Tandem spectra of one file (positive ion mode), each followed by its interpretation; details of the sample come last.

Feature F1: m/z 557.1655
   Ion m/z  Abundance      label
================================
  109.0293         25
  117.0348         28
  127.0406         29
  140.0684         44
  145.0285        264  C9H5O2+
  169.0497        141  C8H9O4+
  177.0334         33
  177.0548        999 C10H9O3+
  178.0581        111
  285.0795         30
  303.0903         25
  345.1004         20
Annotation: The ion is C28H29O12+. Class: Cinnamic acids and derivatives. tR 3.9 min.

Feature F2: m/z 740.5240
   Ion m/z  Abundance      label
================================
   79.0553         55    C6H7+
   81.0701        486    C6H9+
   83.0862         71   C6H11+
   91.0550         48    C7H7+
   93.0707         94    C7H9+
   95.0856        429   C7H11+
  107.0863         60   C8H11+
  109.1025        183
  121.1021        117   C9H13+
  123.1179         69
  135.1183         56
  263.2394         67
  306.2786        335 C20H36NO+
  466.4534         43
  524.2466         48
  551.5169         80 C39H67O+
  598.5091         53
  599.5026        999 C39H67O4+
  600.5087        545 C39H68O4+•
  610.7345         50
  641.3734         43
  663.9362         43
Annotation: [M+H]+ of PE 36:4, C41H74NO8P (rule-based lipid annotation). Sum composition; the individual chains are not resolved. tR 3.6 min.

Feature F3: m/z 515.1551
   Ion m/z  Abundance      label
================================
  109.0293         22
  119.0505         38
  123.1169        211   C9H15+
  127.0400         32
  135.1179         33
  145.0284        221  C9H5O2+
  147.0441        485  C9H7O2+
  149.1340         20
  177.0547        999 C10H9O3+
  178.0607         87
  205.1979        101
  206.2006         21
  292.1429         99
  293.1455         27
  303.0903         67
  321.1166         63
  353.1449         63
  496.3373         28
Annotation: C26H27O11+; most likely C26H26O11 as [M+H]+. No structure assigned. Class: Organooxygen compounds. tR 3.5 min.
Candidates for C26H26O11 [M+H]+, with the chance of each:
  COc1cc(C=CC(=O)OC2C(O)CC(O)(C(=O)O)CC2OC(=O)C=Cc2ccc(O)cc2)ccc1O (in silico): 6%
  COc1cc(C=CC(=O)OC2CC(O)(C(=O)O)CC(O)C2OC(=O)C=Cc2ccc(O)cc2)ccc1O (in silico): 4%
  something else: 90%

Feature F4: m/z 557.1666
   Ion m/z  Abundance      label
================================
  109.0285         32
  117.0336         29
  145.0285        225  C9H5O2+
  169.0497        138  C8H9O4+
  177.0547        999 C10H9O3+
  178.0580        114
  285.0804         20
  303.0919         24
Annotation: The ion is C28H29O12+. Class: Cinnamic acids and derivatives. tR 4.2 min.

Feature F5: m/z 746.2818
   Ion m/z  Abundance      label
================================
   91.0550         23
  119.0491         97   C8H7O+
  147.0441        999  C9H7O2+
  148.0473         95
  167.0717         28
  195.0058         47
  291.1054         25
  319.0989         24
  323.1306         23
  337.1107         22
  351.1234        119 C21H19O5+
  352.1302         48
  368.1276         31
  383.1487        264 C22H23O6+
  384.1525        100
Annotation: C40H44NO13+; most likely C40H40O13 as [M+NH4]+. No structure assigned. tR 4.3 min.
Candidates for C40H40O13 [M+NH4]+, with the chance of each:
  COc1cc(C2OC(c3cc(OC)c(O)c(OC)c3)C(COC(=O)C=Cc3ccc(O)cc3)C2COC(=O)C=Cc2ccc(O)cc2)cc(OC)c1O: 30%
  COc1cc(C2OC(c3cc(OC)c(O)c(OC)c3)C(COC(=O)C=Cc3ccc(O)cc3)C2COC(=O)C=Cc2ccc(O)cc2)cc(CO)c1O: 7%
  something else: 63%

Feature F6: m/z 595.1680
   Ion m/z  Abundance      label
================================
   85.0293        343  C4H5O2+
   86.0971         84
  147.0457         78
  287.0585         72
  299.0544        831 C16H11O6+
  300.0627        278 C16H12O6+•
  311.0575         81
  323.0590        116
  325.0760        235 C11H17O11+
  329.0700        255 C10H17O12+
  339.0910        205 C12H19O11+
  367.0828        432 C20H15O7+
  369.0679         95 C12H17O13+
  380.0855         77
  395.0758        887
  396.0858        299 C21H16O8+•
  413.0865        999 C21H17O9+
  414.0477         84
  414.0983        328
  431.0977        767 C21H19O10+
  432.1093        236
  449.1168        259
Annotation: The ion is C27H31O15+. tR 3.3 min.

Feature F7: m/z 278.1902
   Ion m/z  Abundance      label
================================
   84.0809         80  C5H10N+
   91.0543        330 C7H7+ benzyl/tropylium
   92.0576         25
  105.0700        274    C8H9+
  106.0733         21
  117.0699        249    C9H9+
  118.0733         29
  129.0698         27   C10H9+
  155.0856         81  C12H11+
  178.0776         26
  179.0855         32 C14H11+ (C6H13N lost)
  191.0856        146 C15H11+ (C5H13N lost)
  192.0892         31
  193.1013         15 C15H13+ (C5H11N lost)
  204.0933         17
  205.1012         66 C16H13+ (piece *C=C1c2ccccc2CCc2ccccc21)
  206.1042         13
  218.1091         67 C17H14+•
  219.1128         13
  233.1326        396 C18H17+ (C2H7N lost)
  234.1359         98
  278.1901        999 C20H24N+ (precursor)
Annotation: [M+H]+ of Amitriptyline (C20H23N); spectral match. CN(C)CCC=C1c2ccccc2CCc2ccccc21. Belongs to Benzenoids > Dibenzocycloheptenes. tR 3.8 min.

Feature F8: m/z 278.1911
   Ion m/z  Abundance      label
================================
   80.9480        152
   81.0705         35    C6H9+
   84.0818         99  C5H10N+
   91.0543        374    C7H7+
  105.0699        289    C8H9+
  106.0739         31
  117.0699        289    C9H9+
  149.0237        121
  155.0877         76
  178.1228        194
  191.0883        134
  205.1038         35
  218.1129         89
  219.0595         27
  233.1117         28
  233.1324        392 C18H17+ (C2H7N lost)
  234.1400         83 C18H18+•
  238.1437        294
  250.1830         29
  257.1057        139
  275.1195         28
  278.1901        999 C20H24N+ (precursor)
Annotation: The ion is C20H24N+. Class: Dibenzocycloheptenes. tR 4.0 min.

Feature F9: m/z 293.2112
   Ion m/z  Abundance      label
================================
   79.0544        270    C6H7+
   81.0701        399    C6H9+
   93.0699        457    C7H9+
   95.0492        809   C6H7O+
   95.0855        321   C7H11+
  105.0700        220    C8H9+
  107.0494        175   C7H7O+
  107.0856        368   C8H11+
  119.0857        295   C9H11+
  121.1026        292
  131.0872        201
  133.1013        321  C10H13+
  135.0805        390  C9H11O+
  139.1136        152
  147.1171        225  C11H15+
  159.1168        182  C12H15+
  177.1276        196 C12H17O+
  207.1380        262 C13H19O2+ (C5H10O lost)
  237.1485        493 C14H21O3+ (C4H8 lost)
  275.2002        970 C18H27O2+ (H2O lost)
  276.2042        266
  293.2103        999 C18H29O3+ (precursor)
Annotation: The ion is C18H29O3+. tR 4.6 min.

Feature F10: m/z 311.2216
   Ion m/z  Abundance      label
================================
   81.0701        212    C6H9+
   93.0710        179
   95.0493        416   C6H7O+
   95.0857        263   C7H11+
  107.0857        177   C8H11+
  109.1024        145
  111.0442        184  C6H7O2+
  119.0870        167
  121.1012        175   C9H13+
  148.0886        145 C10H12O+•
  159.1192        147
  189.1133        172
  209.1174        993 C12H17O3+
  237.1124        883
  237.1524        414
  238.1187        141
  248.9009        232
  255.1264        169
  266.9153        166
  275.2003        619 C18H27O2+ (2 H2O lost)
  293.2110        999 C18H29O3+ (H2O lost)
  294.2138        280
Annotation: The ion is C18H31O4+. tR 4.6 min.

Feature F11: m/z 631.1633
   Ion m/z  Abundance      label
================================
   85.0294         43  C4H5O2+
  140.0697         40
  308.0330         43
  321.0369        149 C16H10NaO6+
  322.0476         47
  333.0362        151 C17H10NaO6+
  334.0455         40
  349.0329        147 C17H10NaO7+
  350.0429         60
  351.0483        135
  379.0432         73 C18H12NaO8+
  381.0581        132 C18H14NaO8+
  435.0688        232 C21H16NaO9+
  436.0715         78
  453.0204         24
  453.0795        676 C21H18NaO10+
  454.0828        199
  485.1121         44
  497.1147         52
  599.1381        332 C27H28NaO14+ (CH4O lost)
  600.1393        140
  631.1641        999 C28H32NaO15+ (precursor)
Annotation: C28H32NaO15+; most likely C28H32O15 as [M+Na]+. No structure assigned. tR 3.2 min.

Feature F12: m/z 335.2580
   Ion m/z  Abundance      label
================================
   79.0545        276    C6H7+
   81.0701        743    C6H9+
   91.0551        139    C7H7+
   93.0701        460    C7H9+
   95.0856        832   C7H11+
  105.0710        131    C8H9+
  107.0856        362   C8H11+
  109.1014        387   C8H13+
  119.0855        187   C9H11+
  121.1013        421   C9H13+
  123.1168        185   C9H15+
  131.0872        241
  133.1018        152  C10H13+
  135.1169        322  C10H15+
  145.1031        139
  147.1187        119
  149.1345        176
  159.1190        127
  173.1349        141
  243.2108        271 C18H27+ (C3H8O3 lost)
  261.2222        255 C18H29O+ (C3H6O2 lost)
  335.2576        999 C21H35O3+ (precursor)
Annotation: The ion is C21H35O3+. tR 4.5 min.

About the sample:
Sample origin: Zea mays with Bacillus subtilis
MS platform: Q-Exactive
Preparation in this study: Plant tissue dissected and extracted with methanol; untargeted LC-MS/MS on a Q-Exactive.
Material: corn plant tissue
Treatment: Bacillus subtilis inoculation
Extract: methanol
Dataset: Corn-Bacillus Interaction V
Accession: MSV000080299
